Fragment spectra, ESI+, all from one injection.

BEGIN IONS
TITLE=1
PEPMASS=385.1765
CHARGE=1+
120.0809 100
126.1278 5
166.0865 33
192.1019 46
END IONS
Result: Likely formula C21H24N2O5 ([M+H]+, ion C21H25N2O5+). Class: Carboxylic acids and derivatives. Confidence 0.99. RT = 4.0 min.
Peaks:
120.0809: C8H10N+
126.1278: C8H16N+
166.0865: C9H12NO2+
192.1019: C11H14NO2+
Candidates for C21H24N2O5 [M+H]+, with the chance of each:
CC(O)C(=O)NC(Cc1ccccc1)C(=O)NC(Cc1ccccc1)C(=O)O (in silico), p=17%
none of these, p=83%

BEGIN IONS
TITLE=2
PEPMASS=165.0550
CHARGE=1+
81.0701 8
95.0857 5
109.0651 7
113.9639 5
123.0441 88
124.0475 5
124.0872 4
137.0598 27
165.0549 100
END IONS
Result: The ion is C9H9O3+. Confidence 0.99. RT = 5.1 min.
Peaks:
81.0701: C6H9+ (C3O3 lost)
109.0651: C7H9O+ (C2O2 lost)
123.0441: C7H7O2+ (C2H2O lost)
137.0598: C8H9O2+ (CO lost)
165.0549: precursor

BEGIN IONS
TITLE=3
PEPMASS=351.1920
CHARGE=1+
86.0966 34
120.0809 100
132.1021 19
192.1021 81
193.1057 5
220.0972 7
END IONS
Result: Likely formula C18H26N2O5 ([M+H]+, ion C18H27N2O5+). Class: Carboxylic acids and derivatives. Confidence 1.00. RT = 3.8 min.
Peaks:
86.0966: C5H12N+
120.0809: C8H10N+
132.1021: C6H14NO2+
192.1021: C11H14NO2+
220.0972: C12H14NO3+

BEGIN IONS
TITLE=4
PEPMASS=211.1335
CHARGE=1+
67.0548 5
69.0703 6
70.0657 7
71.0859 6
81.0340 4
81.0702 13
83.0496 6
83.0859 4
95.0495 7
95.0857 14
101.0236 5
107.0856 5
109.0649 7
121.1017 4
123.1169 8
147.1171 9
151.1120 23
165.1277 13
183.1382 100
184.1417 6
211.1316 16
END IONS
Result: The ion is C12H19O3+. Confidence 1.00. RT = 4.2 min.
Peaks:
67.0548: C5H7+
69.0703: C5H9+
71.0859: C5H11+
81.0340: C5H5O+
81.0702: C6H9+
83.0496: C5H7O+
83.0859: C6H11+
95.0495: C6H7O+
95.0857: C7H11+
101.0236: C4H5O3+
107.0856: C8H11+
109.0649: C7H9O+
121.1017: C9H13+ (C3H6O3 lost)
123.1169: C9H15+ (C3H4O3 lost)
147.1171: C11H15+ (CH2O2 + H2O lost)
151.1120: C10H15O+ (C2H4O2 lost)
165.1277: C11H17O+ (CH2O2 lost)
183.1382: C11H19O2+ (CO lost)
211.1316: precursor

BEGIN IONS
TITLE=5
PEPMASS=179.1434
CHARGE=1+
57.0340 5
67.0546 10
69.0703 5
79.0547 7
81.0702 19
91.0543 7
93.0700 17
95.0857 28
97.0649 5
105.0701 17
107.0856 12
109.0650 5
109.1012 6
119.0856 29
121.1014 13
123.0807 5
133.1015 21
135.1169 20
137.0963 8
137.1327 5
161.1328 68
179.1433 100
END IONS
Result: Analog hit: 10-Hydroxydecanoic acid | O=C(O)CCCCCCCCCO | [M+H-2H2O]+ | delta +26.0157 | +C2H2. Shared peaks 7, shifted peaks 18. That gives C12H19O+. Suggests C2H2 more (two carbons and a double bond). Treat the relationship as a lead only. RT = 4.5 min.
Peaks:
57.0340: C3H5O+
67.0546: C5H7+
69.0703: C5H9+
79.0547: C6H7+
81.0702: C6H9+ (C6H10O lost)
91.0543: C7H7+ (C5H12O lost)
93.0700: C7H9+ (C5H10O lost)
95.0857: C7H11+ (C5H8O lost)
97.0649: C6H9O+ (C6H10 lost)
105.0701: C8H9+ (C4H10O lost)
107.0856: C8H11+ (C4H8O lost)
109.0650: C7H9O+ (C5H10 lost)
109.1012: C8H13+ (C4H6O lost)
119.0856: C9H11+ (C3H8O lost)
121.1014: C9H13+ (C3H6O lost)
123.0807: C8H11O+ (C4H8 lost)
133.1015: C10H13+ (C2H6O lost)
135.1169: C10H15+ (C2H4O lost)
137.0963: C9H13O+ (C3H6 lost)
137.1327: C10H17+ (C2H2O lost)
161.1328: C12H17+ (H2O lost)
179.1433: precursor

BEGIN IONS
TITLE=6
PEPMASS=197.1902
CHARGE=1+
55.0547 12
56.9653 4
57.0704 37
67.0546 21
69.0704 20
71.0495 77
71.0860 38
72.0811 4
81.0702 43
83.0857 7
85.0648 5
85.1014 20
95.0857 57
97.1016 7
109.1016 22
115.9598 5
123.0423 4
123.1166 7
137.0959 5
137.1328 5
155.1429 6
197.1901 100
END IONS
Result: The ion is C13H25O+. Confidence 1.00. RT = 4.9 min.
Peaks:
55.0547: C4H7+
57.0704: C4H9+
67.0546: C5H7+
69.0704: C5H9+
71.0495: C4H7O+
71.0860: C5H11+
81.0702: C6H9+
83.0857: C6H11+
85.0648: C5H9O+
85.1014: C6H13+
95.0857: C7H11+
97.1016: C7H13+
109.1016: C8H13+ (C5H12O lost)
123.1166: C9H15+ (C4H10O lost)
137.1328: C10H17+ (C3H8O lost)
155.1429: C10H19O+ (C3H6 lost)
197.1901: precursor

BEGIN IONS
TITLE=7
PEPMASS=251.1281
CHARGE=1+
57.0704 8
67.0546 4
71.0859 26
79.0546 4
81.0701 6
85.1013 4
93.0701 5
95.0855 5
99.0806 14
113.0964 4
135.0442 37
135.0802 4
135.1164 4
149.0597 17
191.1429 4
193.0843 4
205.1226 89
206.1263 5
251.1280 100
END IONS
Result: Likely formula C14H18O4 ([M+H]+, ion C14H19O4+). Confidence 0.87. RT = 5.0 min.
Peaks:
57.0704: C4H9+
67.0546: C5H7+
71.0859: C5H11+
79.0546: C6H7+
81.0701: C6H9+
85.1013: C6H13+
93.0701: C7H9+
95.0855: C7H11+
99.0806: C6H11O+
113.0964: C7H13O+
135.0442: C8H7O2+
135.0802: C9H11O+
135.1164: C10H15+
149.0597: C9H9O2+
205.1226: C13H17O2+ (CH2O2 lost)
251.1280: precursor

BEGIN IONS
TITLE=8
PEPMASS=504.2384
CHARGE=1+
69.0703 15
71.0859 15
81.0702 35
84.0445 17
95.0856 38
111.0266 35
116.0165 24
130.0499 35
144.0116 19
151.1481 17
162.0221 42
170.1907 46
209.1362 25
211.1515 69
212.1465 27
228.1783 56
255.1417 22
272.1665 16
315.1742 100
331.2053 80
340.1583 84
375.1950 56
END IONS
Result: Likely formula C22H37N3O8S ([M+H]+, ion C22H38N3O8S+). Confidence 0.95. RT = 4.4 min.
Peaks:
69.0703: C5H9+
71.0859: C5H11+
81.0702: C6H9+
84.0445: C4H6NO+
95.0856: C7H11+
111.0266: C6H7S+
116.0165: C4H6NOS+
130.0499: C5H8NO3+
144.0116: C5H6NO2S+
151.1481: C11H19+
162.0221: C5H8NO3S+
170.1907: C11H24N+
209.1362: C13H21S+
211.1515: C13H23S+
212.1465: C12H22NS+
228.1783: C13H26NS+
255.1417: C14H23O2S+
315.1742: C15H27N2O3S+
331.2053: C16H31N2O3S+
340.1583: C17H26NO4S+
375.1950: C17H31N2O5S+

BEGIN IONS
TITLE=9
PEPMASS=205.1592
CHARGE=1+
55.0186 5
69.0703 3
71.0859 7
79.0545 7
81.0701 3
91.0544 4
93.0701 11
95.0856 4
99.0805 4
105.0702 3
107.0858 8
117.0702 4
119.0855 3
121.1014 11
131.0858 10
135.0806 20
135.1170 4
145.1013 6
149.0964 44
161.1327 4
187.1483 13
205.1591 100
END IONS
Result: The ion is C14H21O+. Confidence 1.00. RT = 4.4 min.
Peaks:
55.0186: C3H3O+
69.0703: C5H9+
71.0859: C5H11+
79.0545: C6H7+
81.0701: C6H9+
91.0544: C7H7+
93.0701: C7H9+
95.0856: C7H11+
99.0805: C6H11O+
105.0702: C8H9+
107.0858: C8H11+ (C6H10O lost)
117.0702: C9H9+ (C5H12O lost)
119.0855: C9H11+ (C5H10O lost)
121.1014: C9H13+ (C5H8O lost)
131.0858: C10H11+ (C4H10O lost)
135.0806: C9H11O+ (C5H10 lost)
135.1170: C10H15+ (C4H6O lost)
145.1013: C11H13+ (C3H8O lost)
149.0964: C10H13O+ (C4H8 lost)
161.1327: C12H17+ (C2H4O lost)
187.1483: C14H19+ (H2O lost)
205.1591: precursor

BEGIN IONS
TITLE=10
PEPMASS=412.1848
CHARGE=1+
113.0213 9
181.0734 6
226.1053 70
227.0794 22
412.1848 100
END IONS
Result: Likely formula C20H27N3O5 ([M+Na]+, ion C20H27N3NaO5+). Class: Carboxylic acids and derivatives. Confidence 0.98. RT = 3.9 min.
Peaks:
113.0213: C3H6NaO3+
181.0734: C10H10N2Na+
226.1053: C9H17NNaO4+
227.0794: C11H12N2NaO2+
412.1848: precursor
Candidates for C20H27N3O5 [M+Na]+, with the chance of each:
CC(C)CC(NC(=O)C(C)O)C(=O)NC(Cc1c[nH]c2ccccc12)C(=O)O (in silico), p=13%
CCC(C)C(NC(=O)C(C)O)C(=O)NC(Cc1c[nH]c2ccccc12)C(=O)O (in silico), p=5%
none of these, p=82%

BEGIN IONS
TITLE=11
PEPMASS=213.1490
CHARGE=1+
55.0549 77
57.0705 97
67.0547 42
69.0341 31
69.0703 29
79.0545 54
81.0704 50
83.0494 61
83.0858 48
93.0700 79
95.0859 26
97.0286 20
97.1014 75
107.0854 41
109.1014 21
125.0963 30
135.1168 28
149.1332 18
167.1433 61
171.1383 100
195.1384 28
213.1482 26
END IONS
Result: The ion is C12H21O3+. Confidence 1.00. RT = 4.6 min.
Peaks:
55.0549: C4H7+
57.0705: C4H9+
67.0547: C5H7+
69.0341: C4H5O+
69.0703: C5H9+
79.0545: C6H7+
81.0704: C6H9+
83.0494: C5H7O+
83.0858: C6H11+
93.0700: C7H9+
95.0859: C7H11+
97.0286: C5H5O2+
97.1014: C7H13+
107.0854: C8H11+
109.1014: C8H13+
125.0963: C8H13O+ (C4H8O2 lost)
135.1168: C10H15+ (C2H6O3 lost)
149.1332: C11H17+ (CH2O2 + H2O lost)
167.1433: C11H19O+ (CH2O2 lost)
171.1383: C10H19O2+ (C2H2O lost)
195.1384: C12H19O2+ (H2O lost)
213.1482: precursor

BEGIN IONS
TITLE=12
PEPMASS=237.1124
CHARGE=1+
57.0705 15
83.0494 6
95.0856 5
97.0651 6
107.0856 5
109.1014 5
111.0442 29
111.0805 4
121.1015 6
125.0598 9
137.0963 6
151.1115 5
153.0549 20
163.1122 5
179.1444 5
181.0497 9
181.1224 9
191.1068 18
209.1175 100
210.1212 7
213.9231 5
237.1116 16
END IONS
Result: The ion is C13H17O4+. Confidence 0.99. RT = 5.2 min.
Peaks:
57.0705: C4H9+
83.0494: C5H7O+
95.0856: C7H11+
97.0651: C6H9O+
107.0856: C8H11+
109.1014: C8H13+
111.0442: C6H7O2+
111.0805: C7H11O+
121.1015: C9H13+
125.0598: C7H9O2+
137.0963: C9H13O+
151.1115: C10H15O+ (C3H2O3 lost)
153.0549: C8H9O3+ (C5H8O lost)
163.1122: C11H15O+ (C2H2O3 lost)
181.0497: C9H9O4+ (C4H8 lost)
181.1224: C11H17O2+ (C2O2 lost)
191.1068: C12H15O2+ (CH2O2 lost)
209.1175: C12H17O3+ (CO lost)
237.1116: precursor
Candidates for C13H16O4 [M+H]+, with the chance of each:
CC1(C)CC(=O)C2=C(C1)OC1OC(=O)CC21C, p=11%
CC1(C)CC(=O)C2=C(C1)OC1(CCC(=O)O1)C2, p=6%
none of these, p=83%

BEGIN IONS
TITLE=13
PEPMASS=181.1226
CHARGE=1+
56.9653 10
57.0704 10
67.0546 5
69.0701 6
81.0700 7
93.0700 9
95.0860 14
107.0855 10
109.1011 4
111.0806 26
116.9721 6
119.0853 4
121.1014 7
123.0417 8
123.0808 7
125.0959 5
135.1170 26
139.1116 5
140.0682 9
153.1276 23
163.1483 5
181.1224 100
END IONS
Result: The ion is C11H17O2+. Confidence 1.00. RT = 5.3 min.
Peaks:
57.0704: C4H9+
67.0546: C5H7+
69.0701: C5H9+
81.0700: C6H9+
93.0700: C7H9+ (C4H8O2 lost)
95.0860: C7H11+ (C4H6O2 lost)
107.0855: C8H11+ (C3H6O2 lost)
109.1011: C8H13+ (C3H4O2 lost)
111.0806: C7H11O+ (C4H6O lost)
119.0853: C9H11+ (C2H6O2 lost)
121.1014: C9H13+ (C2H4O2 lost)
123.0808: C8H11O+ (C3H6O lost)
125.0959: C8H13O+ (C3H4O lost)
135.1170: C10H15+ (CH2O2 lost)
139.1116: C9H15O+ (C2H2O lost)
153.1276: C10H17O+ (CO lost)
181.1224: precursor

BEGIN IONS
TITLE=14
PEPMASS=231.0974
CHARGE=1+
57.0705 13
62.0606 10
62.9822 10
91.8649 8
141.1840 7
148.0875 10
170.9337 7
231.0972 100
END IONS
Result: Not annotated. RT = 5.1 min

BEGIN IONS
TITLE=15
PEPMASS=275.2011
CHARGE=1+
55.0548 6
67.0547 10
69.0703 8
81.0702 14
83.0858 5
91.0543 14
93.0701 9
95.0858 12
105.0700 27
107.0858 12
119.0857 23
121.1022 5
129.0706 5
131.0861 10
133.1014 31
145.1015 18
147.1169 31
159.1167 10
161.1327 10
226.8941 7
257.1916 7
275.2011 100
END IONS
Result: The ion is C18H27O2+. Class: Fatty Acyls. Confidence 1.00. RT = 4.7 min.
Peaks:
55.0548: C4H7+
67.0547: C5H7+
69.0703: C5H9+
81.0702: C6H9+
83.0858: C6H11+
91.0543: C7H7+
93.0701: C7H9+
95.0858: C7H11+
105.0700: C8H9+
107.0858: C8H11+
119.0857: C9H11+
121.1022: C9H13+
129.0706: C10H9+
131.0861: C10H11+
133.1014: C10H13+
145.1015: C11H13+
147.1169: C11H15+
159.1167: C12H15+
161.1327: C12H17+
275.2011: precursor

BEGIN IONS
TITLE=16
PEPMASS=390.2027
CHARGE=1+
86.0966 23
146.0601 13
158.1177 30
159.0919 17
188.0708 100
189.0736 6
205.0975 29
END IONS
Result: Likely formula C20H27N3O5 ([M+H]+, ion C20H28N3O5+). Class: Carboxylic acids and derivatives. Confidence 1.00. RT = 3.9 min.
Peaks:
86.0966: C5H12N+
146.0601: C9H8NO+
158.1177: C8H16NO2+
159.0919: C10H11N2+
188.0708: C11H10NO2+
205.0975: C11H13N2O2+
Candidates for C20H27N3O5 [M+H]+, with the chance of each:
CC(C)CC(NC(=O)C(C)O)C(=O)NC(Cc1c[nH]c2ccccc12)C(=O)O (in silico), p=9%
CCC(C)C(NC(=O)C(C)O)C(=O)NC(Cc1c[nH]c2ccccc12)C(=O)O (in silico), p=5%
none of these, p=86%

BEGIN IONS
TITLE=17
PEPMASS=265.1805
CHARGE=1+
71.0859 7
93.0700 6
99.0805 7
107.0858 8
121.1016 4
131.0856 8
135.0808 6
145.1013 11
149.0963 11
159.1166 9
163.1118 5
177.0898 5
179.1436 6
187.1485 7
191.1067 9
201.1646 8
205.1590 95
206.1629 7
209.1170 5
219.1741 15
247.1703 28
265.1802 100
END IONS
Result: The ion is C16H25O3+. Confidence 1.00. RT = 4.5 min.
Peaks:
71.0859: C5H11+
93.0700: C7H9+
99.0805: C6H11O+
107.0858: C8H11+
121.1016: C9H13+
131.0856: C10H11+
135.0808: C9H11O+
145.1013: C11H13+
149.0963: C10H13O+
159.1166: C12H15+
163.1118: C11H15O+
179.1436: C12H19O+ (C4H6O2 lost)
187.1485: C14H19+ (C2H6O3 lost)
191.1067: C12H15O2+ (C4H10O lost)
201.1646: C15H21+ (CH2O2 + H2O lost)
205.1590: C14H21O+ (C2H4O2 lost)
209.1170: C12H17O3+ (C4H8 lost)
219.1741: C15H23O+ (CH2O2 lost)
247.1703: C16H23O2+ (H2O lost)
265.1802: precursor

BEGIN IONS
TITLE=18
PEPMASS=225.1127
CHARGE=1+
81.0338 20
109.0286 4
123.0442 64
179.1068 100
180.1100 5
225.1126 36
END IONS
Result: Likely formula C12H16O4 ([M+H]+, ion C12H17O4+). Confidence 0.98. RT = 4.5 min.
Peaks:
81.0338: C5H5O+
109.0286: C6H5O2+
123.0442: C7H7O2+
179.1068: C11H15O2+ (CH2O2 lost)
225.1126: precursor

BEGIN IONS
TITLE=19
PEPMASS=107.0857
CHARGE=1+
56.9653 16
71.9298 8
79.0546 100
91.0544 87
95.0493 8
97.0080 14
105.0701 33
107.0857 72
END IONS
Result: The ion is C8H11+. Confidence 1.00. RT = 5.0 min.
Peaks:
79.0546: C6H7+ (C2H4 lost)
91.0544: C7H7+ (CH4 lost)
107.0857: precursor
Candidates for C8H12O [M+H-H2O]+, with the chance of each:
2,5-dimethylcyclohexa-2,4-dien-1-ol, CC1=CC=C(C)C(O)C1, p=7%
1,5-dimethylcyclohexa-2,4-dien-1-ol, CC1=CC=CC(C)(O)C1, p=6%
1,4-dimethylcyclohexa-2,4-dien-1-ol, CC1=CCC(C)(O)C=C1, p=5%
none of these, p=82%

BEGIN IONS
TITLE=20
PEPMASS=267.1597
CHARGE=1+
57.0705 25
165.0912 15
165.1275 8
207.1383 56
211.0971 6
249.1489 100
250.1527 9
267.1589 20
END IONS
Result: The ion is C15H23O4+. Confidence 0.99. RT = 4.6 min.
Peaks:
57.0705: C4H9+
165.0912: C10H13O2+
165.1275: C11H17O+
207.1383: C13H19O2+ (C2H4O2 lost)
211.0971: C11H15O4+ (C4H8 lost)
249.1489: C15H21O3+ (H2O lost)
267.1589: precursor

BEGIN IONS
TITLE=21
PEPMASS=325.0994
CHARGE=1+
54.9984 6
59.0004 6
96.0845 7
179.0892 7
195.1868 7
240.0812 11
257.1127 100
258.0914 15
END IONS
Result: No annotation. RT = 5.2 min

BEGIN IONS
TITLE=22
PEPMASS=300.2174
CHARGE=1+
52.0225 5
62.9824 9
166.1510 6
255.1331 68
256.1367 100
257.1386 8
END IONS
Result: No confident match or formula. RT = 4.8 min

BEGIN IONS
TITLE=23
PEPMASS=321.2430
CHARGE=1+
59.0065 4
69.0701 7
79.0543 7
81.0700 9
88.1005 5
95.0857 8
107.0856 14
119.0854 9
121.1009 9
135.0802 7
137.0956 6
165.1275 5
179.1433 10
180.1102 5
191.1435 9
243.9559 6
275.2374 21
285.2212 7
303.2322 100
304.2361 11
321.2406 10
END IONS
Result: Likely formula C20H32O3 ([M+H]+, ion C20H33O3+). Confidence 0.95. RT = 5.3 min.
Peaks:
69.0701: C5H9+
79.0543: C6H7+
81.0700: C6H9+
95.0857: C7H11+
107.0856: C8H11+
119.0854: C9H11+
121.1009: C9H13+
135.0802: C9H11O+
137.0956: C9H13O+
165.1275: C11H17O+
179.1433: C12H19O+
191.1435: C13H19O+
275.2374: C19H31O+ (CH2O2 lost)
285.2212: C20H29O+ (2 H2O lost)
303.2322: C20H31O2+ (H2O lost)
321.2406: precursor

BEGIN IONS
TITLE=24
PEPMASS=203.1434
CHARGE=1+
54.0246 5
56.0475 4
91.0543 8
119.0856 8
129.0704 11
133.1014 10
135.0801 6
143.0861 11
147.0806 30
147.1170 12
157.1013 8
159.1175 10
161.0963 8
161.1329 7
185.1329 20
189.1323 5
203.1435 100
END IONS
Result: The ion is C14H19O+. Confidence 1.00. RT = 4.7 min.
Peaks:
91.0543: C7H7+
119.0856: C9H11+ (C5H8O lost)
129.0704: C10H9+ (C4H10O lost)
133.1014: C10H13+ (C4H6O lost)
135.0801: C9H11O+ (C5H8 lost)
143.0861: C11H11+ (C3H8O lost)
147.0806: C10H11O+ (C4H8 lost)
147.1170: C11H15+ (C3H4O lost)
157.1013: C12H13+ (C2H6O lost)
159.1175: C12H15+ (C2H4O lost)
161.0963: C11H13O+ (C3H6 lost)
161.1329: C12H17+ (C2H2O lost)
185.1329: C14H17+ (H2O lost)
203.1435: precursor

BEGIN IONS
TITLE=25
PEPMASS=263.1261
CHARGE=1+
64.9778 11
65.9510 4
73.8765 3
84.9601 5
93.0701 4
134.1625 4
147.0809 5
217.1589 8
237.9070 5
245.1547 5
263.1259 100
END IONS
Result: Not annotated. RT = 4.5 min

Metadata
Organism or sample type: Pseudomonas psychrophila
MS platform: Q Exactive
Preparation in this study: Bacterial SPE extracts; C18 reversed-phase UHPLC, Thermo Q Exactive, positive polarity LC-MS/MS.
Method: C18 RP, positive, Q Exactive
Study: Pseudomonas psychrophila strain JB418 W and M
Keywords: bacteria, cheese culture
Repository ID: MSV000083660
